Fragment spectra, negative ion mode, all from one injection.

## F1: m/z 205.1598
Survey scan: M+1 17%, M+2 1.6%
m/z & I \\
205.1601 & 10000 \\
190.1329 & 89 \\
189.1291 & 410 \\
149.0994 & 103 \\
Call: Likely formula C14H22O ([M-H]-, ion C14H21O-). Eluted at 496 s.
Ranked candidates for C14H22O [M-H]-: 2,6-Di-tert-butylphenol, CC(C)(C)c1cccc(C(C)(C)C)c1O (0.16) | 2,4-di-tert-Butylphenol, CC(C)(C)c1ccc(O)c(C(C)(C)C)c1 (0.08) | 2-tert-butyl-3-methyl-6-propan-2-ylphenol, Cc1ccc(C(C)C)c(O)c1C(C)(C)C (0.05) | 2,3-ditert-butylphenol, CC(C)(C)c1cccc(O)c1C(C)(C)C (0.04) | 2,5-Di-tert-butylphenol, CC(C)(C)c1ccc(C(C)(C)C)c(O)c1 (0.04) | none of these (0.63)
Annotated peaks: 205.1601 = precursor | 189.1291 = C13H17O- loss of CH4

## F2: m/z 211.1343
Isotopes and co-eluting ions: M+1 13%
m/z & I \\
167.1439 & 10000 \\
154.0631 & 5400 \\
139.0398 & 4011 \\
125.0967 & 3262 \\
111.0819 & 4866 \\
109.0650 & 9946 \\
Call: Likely formula C12H20O3 ([M-H]-, ion C12H19O3-). Eluted at 408 s.
Ranked candidates for C12H20O3 [M-H]-: 2-tert-butyl-5,5-dimethyl-4-oxohex-2-enoic acid, CC(C)(C)C(=O)C=C(C(=O)O)C(C)(C)C (0.06) | 3,3-bis(2-methylpropyl)oxolane-2,5-dione, CC(C)CC1(CC(C)C)CC(=O)OC1=O (0.06) | 3,5-ditert-butyl-5-hydroxyfuran-2-one, CC(C)(C)C1=CC(O)(C(C)(C)C)OC1=O (0.06) | 3,4-ditert-butyloxolane-2,5-dione, CC(C)(C)C1C(=O)OC(=O)C1C(C)(C)C (0.03) | none of these (0.79)
Annotated peaks: 167.1439 = C11H19O- loss of CO2 | 154.0631 = C8H10O3-• | 139.0398 = C7H7O3- loss of C5H12 | 125.0967 = C8H13O- loss of C4H6O2 | 111.0819 = C7H11O- | 109.0650 = C7H9O-

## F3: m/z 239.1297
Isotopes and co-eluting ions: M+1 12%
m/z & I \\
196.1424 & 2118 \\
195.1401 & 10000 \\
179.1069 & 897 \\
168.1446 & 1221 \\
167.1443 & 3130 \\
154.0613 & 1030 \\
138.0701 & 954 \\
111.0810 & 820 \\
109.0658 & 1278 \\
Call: Likely formula C13H20O4 ([M-H]-, ion C13H19O4-). Eluted at 364 s.
Ranked candidates for C13H20O4 [M-H]-: CC(C)CC(=O)C1=C(O)C(CC(C)C)OC1=O (0.07) | CC(C)(C)C(=O)C1(O)OC(=O)C=C1C(C)(C)C (in silico) (0.07) | none of these (0.86)
Annotated peaks: 195.1401 = C12H19O2- loss of CO2 | 179.1069 = C11H15O2- loss of C2H4O2 | 167.1443 = C11H19O- loss of C2O3 | 111.0810 = C7H11O- | 109.0658 = C7H9O-

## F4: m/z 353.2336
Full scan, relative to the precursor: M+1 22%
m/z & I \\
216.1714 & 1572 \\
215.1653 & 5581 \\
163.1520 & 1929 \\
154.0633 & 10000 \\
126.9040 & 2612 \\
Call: Ion formula C20H33O5-; adduct and structure open. Eluted at 486 s.
Ranked candidates for C20H34O5 [M-H]-: dinoprost, CCCCCC(O)C=CC1C(O)CC(O)C1CC=CCCCC(=O)O (0.14) | none of these (0.86)
Annotated peaks: 215.1653 = C12H23O3- | 154.0633 = C8H10O3-•

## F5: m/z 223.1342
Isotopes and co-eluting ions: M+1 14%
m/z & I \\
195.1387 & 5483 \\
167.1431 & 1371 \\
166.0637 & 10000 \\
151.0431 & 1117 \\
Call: Likely formula C13H20O3 ([M-H]-, ion C13H19O3-). Eluted at 386 s.
Annotated peaks: 195.1387 = C12H19O2- loss of CO | 166.0637 = C9H10O3-•

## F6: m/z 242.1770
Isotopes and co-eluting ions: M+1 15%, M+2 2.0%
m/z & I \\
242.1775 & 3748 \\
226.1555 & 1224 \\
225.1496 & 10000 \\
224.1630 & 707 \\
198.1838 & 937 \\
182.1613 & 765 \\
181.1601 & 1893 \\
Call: Likely formula C13H25NO3 ([M-H]-, ion C13H24NO3-). Class: Fatty Acyls. Eluted at 581 s.
Ranked candidates for C13H25NO3 [M-H]-: 13-amino-13-oxotridecanoic acid, NC(=O)CCCCCCCCCCCC(=O)O (in silico) (0.17) | none of these (0.83)
Annotated peaks: 242.1775 = precursor | 225.1496 = C13H21O3- loss of NH3 | 181.1601 = C12H21O- loss of CH3NO2

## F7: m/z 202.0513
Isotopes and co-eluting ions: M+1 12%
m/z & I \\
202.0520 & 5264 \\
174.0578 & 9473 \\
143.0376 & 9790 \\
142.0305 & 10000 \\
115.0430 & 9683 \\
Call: Ion formula C11H8NO3-; adduct and structure open. Eluted at 331 s.
Annotated peaks: 202.0520 = precursor | 143.0376 = C9H5NO-• | 115.0430 = C8H5N-•

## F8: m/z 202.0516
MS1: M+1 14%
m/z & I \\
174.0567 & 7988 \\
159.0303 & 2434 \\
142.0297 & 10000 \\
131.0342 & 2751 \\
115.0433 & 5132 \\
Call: Ion formula C11H8NO3-; adduct and structure open. Eluted at 333 s.
Annotated peaks: 174.0567 = C10H8NO2- loss of CO | 115.0433 = C8H5N-•

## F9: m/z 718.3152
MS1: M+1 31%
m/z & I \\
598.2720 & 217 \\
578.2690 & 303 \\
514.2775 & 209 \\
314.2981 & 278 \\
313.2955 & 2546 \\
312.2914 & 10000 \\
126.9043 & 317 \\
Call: Formula C37H43F2N7O6 ([M-H]-), rings plus double bonds: 19. No structure assigned. Eluted at 653 s.

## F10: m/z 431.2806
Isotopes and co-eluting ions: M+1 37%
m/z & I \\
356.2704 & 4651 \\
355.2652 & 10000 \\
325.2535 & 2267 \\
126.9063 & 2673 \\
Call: Ion formula C26H39O5-; adduct and structure open. Eluted at 576 s.
Ranked candidates for C26H40O5 [M-H]-: C=C1C2CC3C(C(C)C)C(OC)CC3(C)CC2C(C)=CCC2C(C)OC(=O)C(O)C12O (0.15) | none of these (0.85)
Annotated peaks: 355.2652 = C24H35O2- loss of C2H4O3 | 325.2535 = C23H33O-

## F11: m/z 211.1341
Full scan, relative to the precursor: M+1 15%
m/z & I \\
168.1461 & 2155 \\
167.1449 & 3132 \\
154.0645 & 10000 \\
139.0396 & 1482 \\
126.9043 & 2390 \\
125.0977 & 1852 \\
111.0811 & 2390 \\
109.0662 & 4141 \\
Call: Likely formula C12H20O3 ([M-H]-, ion C12H19O3-). Eluted at 407 s.
Ranked candidates for C12H20O3 [M-H]-: 2-tert-butyl-5,5-dimethyl-4-oxohex-2-enoic acid, CC(C)(C)C(=O)C=C(C(=O)O)C(C)(C)C (0.06) | 3,3-bis(2-methylpropyl)oxolane-2,5-dione, CC(C)CC1(CC(C)C)CC(=O)OC1=O (0.06) | 3,5-ditert-butyl-5-hydroxyfuran-2-one, CC(C)(C)C1=CC(O)(C(C)(C)C)OC1=O (0.06) | 3,4-ditert-butyloxolane-2,5-dione, CC(C)(C)C1C(=O)OC(=O)C1C(C)(C)C (0.03) | none of these (0.79)
Annotated peaks: 167.1449 = C11H19O- loss of CO2 | 154.0645 = C8H10O3-• | 139.0396 = C7H7O3- loss of C5H12 | 125.0977 = C8H13O- loss of C4H6O2 | 111.0811 = C7H11O- | 109.0662 = C7H9O-

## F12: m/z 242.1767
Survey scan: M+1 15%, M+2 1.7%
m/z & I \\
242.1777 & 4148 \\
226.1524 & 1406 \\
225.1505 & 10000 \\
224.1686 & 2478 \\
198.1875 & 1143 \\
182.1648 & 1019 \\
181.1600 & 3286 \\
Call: Likely formula C13H25NO3 ([M-H]-, ion C13H24NO3-). Class: Fatty Acyls. Eluted at 575 s.
Ranked candidates for C13H25NO3 [M-H]-: 13-amino-13-oxotridecanoic acid, NC(=O)CCCCCCCCCCCC(=O)O (in silico) (0.17) | none of these (0.83)
Annotated peaks: 242.1777 = precursor | 225.1505 = C13H21O3- loss of NH3 | 181.1600 = C12H21O- loss of CH3NO2

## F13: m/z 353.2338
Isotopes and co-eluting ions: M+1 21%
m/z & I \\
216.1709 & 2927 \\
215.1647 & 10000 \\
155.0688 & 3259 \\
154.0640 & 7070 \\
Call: Ion formula C20H33O5-; adduct and structure open. Eluted at 488 s.
Annotated peaks: 215.1647 = C12H23O3- | 154.0640 = C8H10O3-•

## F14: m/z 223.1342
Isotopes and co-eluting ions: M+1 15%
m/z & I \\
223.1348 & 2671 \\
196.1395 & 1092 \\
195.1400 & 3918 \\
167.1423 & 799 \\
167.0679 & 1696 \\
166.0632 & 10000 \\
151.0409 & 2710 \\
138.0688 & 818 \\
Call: Likely formula C13H20O3 ([M-H]-, ion C13H19O3-). Eluted at 389 s.
Annotated peaks: 223.1348 = precursor | 195.1400 = C12H19O2- loss of CO | 166.0632 = C9H10O3-• | 151.0409 = C8H7O3- loss of C5H12

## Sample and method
Organism or sample type: Asparagopsis taxiformis
Acquired on: Bruker timsTOF
This injection: time: Summer; sampling year: 2022; material: gametophyte thalli; sample source: sample; temp: 30
Data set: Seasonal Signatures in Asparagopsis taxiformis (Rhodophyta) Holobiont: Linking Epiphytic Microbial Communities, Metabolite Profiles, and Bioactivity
